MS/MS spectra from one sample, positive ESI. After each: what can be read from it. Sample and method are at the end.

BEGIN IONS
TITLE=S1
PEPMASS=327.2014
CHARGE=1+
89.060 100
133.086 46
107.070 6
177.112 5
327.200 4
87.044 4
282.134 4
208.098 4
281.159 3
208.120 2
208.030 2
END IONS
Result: Best structure, with high confidence: heptaethylene glycol, OCCOCCOCCOCCOCCOCCOCCO (C14H30O8, [M+H]+). Class: Organooxygen compounds. Estimated probability 0.91. Eluted at 266 s.
Peak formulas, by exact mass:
89.060: C4H9O2+
107.070: C4H11O3+
133.086: C6H13O3+
177.112: C8H17O4+
327.200: precursor
Ranked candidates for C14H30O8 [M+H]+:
heptaethylene glycol, OCCOCCOCCOCCOCCOCCOCCO, p=91%
other, p=9%

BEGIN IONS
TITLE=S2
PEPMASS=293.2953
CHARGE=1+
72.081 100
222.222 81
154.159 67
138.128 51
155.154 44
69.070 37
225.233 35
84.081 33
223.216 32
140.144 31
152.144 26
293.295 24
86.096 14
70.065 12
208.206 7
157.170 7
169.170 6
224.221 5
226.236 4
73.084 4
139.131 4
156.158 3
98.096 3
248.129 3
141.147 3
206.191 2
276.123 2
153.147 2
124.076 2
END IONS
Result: Composition C19H37N2+; not identified further. Estimated probability 0.99. Eluted at 332 s.
Peak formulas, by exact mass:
69.070: C5H9+
70.065: C4H8N+
72.081: C4H10N+
84.081: C5H10N+
86.096: C5H12N+
138.128: C9H16N+
140.144: C9H18N+
152.144: C10H18N+
154.159: C10H20N+
155.154: C9H19N2+
157.170: C9H21N2+
169.170: C10H21N2+
208.206: C14H26N+ (C5H11N lost)
222.222: C15H28N+ (C4H9N lost)
223.216: C14H27N2+ (C5H10 lost)
225.233: C14H29N2+ (C5H8 lost)
293.295: precursor

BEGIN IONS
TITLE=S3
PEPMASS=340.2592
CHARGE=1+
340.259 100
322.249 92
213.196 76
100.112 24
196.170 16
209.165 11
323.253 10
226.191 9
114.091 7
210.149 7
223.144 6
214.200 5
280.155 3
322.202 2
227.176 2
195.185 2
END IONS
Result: Ion C18H34N3O3+, likely [M+H]+ of C18H33N3O3; structure open. Estimated probability 0.90. Eluted at 341 s.
Peak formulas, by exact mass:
100.112: C6H14N+
114.091: C6H12NO+
196.170: C12H22NO+
209.165: C12H21N2O+
210.149: C12H20NO2+
213.196: C12H25N2O+
223.144: C12H19N2O2+
226.191: C12H24N3O+
322.249: C18H32N3O2+ (H2O lost)
340.259: precursor
Ranked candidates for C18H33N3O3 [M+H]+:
O=C1CCCCCNC(=O)CCCCC(=O)NCCCCCCN1 (in silico), p=17%
O=C1CCCCCNC(=O)CCCCCNC(=O)CCCCCN1, p=12%
other, p=71%

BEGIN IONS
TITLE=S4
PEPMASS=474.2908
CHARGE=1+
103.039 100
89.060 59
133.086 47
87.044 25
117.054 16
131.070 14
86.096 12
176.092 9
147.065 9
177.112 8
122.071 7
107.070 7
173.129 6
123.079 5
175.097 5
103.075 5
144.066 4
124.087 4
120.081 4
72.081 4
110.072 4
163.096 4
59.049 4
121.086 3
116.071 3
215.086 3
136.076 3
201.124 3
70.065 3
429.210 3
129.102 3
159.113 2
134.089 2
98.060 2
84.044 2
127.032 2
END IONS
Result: Ion C20H44NO11+, likely [M+NH4]+ of C20H40O11; structure open. Estimated probability 0.94. Eluted at 346 s.
Peak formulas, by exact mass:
87.044: C4H7O2+
89.060: C4H9O2+
103.039: C4H7O3+
103.075: C5H11O2+
107.070: C4H11O3+
117.054: C5H9O3+
131.070: C6H11O3+
133.086: C6H13O3+
147.065: C6H11O4+
175.097: C8H15O4+
176.092: C7H14NO4+
177.112: C8H17O4+
Ranked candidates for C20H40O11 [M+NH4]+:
CCOC(=O)COCCOCCOCCOCCOCCOCCOCCOCCO (in silico), p=19%
other, p=81%

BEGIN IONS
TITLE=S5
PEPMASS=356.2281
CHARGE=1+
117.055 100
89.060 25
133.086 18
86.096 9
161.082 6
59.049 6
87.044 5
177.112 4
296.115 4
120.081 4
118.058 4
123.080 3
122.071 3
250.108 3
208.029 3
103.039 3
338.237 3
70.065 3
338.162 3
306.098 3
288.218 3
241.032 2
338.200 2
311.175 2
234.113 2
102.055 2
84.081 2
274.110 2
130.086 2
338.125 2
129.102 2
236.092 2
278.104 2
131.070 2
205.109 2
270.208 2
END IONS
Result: Ion C15H34NO8+, likely [M+NH4]+ of C15H30O8; structure open. Class: Carboxylic acids and derivatives. Estimated probability 0.95. Eluted at 315 s.
Peak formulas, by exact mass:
59.049: C3H7O+
87.044: C4H7O2+
89.060: C4H9O2+
117.055: C5H9O3+
133.086: C6H13O3+
161.082: C7H13O4+
177.112: C8H17O4+
Ranked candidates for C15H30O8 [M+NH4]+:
CCOCCOCCOCCOCCOCCOCC(=O)OC, p=44%
CCOC(=O)CCOCCOCCOCCOCCOCCO, p=3%
other, p=53%

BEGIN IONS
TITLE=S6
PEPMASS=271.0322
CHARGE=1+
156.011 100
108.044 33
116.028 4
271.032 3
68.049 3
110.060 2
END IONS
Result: Putatively sulfamethizole (C9H10N4O2S2, [M+H]+): Cc1nnc(NS(=O)(=O)c2ccc(N)cc2)s1. (Benzenoids > Benzene and substituted derivatives). Eluted at 324 s.
Peak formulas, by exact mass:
108.044: C6H6NO+
110.060: C6H8NO+
116.028: C3H6N3S+
156.011: C6H6NO2S+
271.032: precursor

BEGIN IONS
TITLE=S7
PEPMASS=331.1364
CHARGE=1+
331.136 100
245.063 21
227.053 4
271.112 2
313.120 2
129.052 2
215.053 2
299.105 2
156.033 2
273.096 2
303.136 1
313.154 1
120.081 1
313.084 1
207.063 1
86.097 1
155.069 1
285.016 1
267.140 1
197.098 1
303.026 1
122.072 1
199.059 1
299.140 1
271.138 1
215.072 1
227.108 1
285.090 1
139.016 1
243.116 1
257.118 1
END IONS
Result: Ion C13H24NaO8+, likely [M+Na]+ of C13H24O8; structure open. Estimated probability 0.92. Eluted at 320 s.
Peak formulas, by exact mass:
129.052: C4H10NaO3+
215.053: C7H12NaO6+
227.053: C8H12NaO6+
245.063: C8H14NaO7+ (C5H10O lost)
331.136: precursor

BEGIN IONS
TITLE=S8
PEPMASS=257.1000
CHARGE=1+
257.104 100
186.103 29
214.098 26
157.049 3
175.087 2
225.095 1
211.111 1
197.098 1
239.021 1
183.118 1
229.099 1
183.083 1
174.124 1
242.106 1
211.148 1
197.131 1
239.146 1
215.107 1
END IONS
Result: No confident match or formula. Eluted at 358 s.

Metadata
Source given for the study: environmental samples
Instrument: Q Exactive
Preparation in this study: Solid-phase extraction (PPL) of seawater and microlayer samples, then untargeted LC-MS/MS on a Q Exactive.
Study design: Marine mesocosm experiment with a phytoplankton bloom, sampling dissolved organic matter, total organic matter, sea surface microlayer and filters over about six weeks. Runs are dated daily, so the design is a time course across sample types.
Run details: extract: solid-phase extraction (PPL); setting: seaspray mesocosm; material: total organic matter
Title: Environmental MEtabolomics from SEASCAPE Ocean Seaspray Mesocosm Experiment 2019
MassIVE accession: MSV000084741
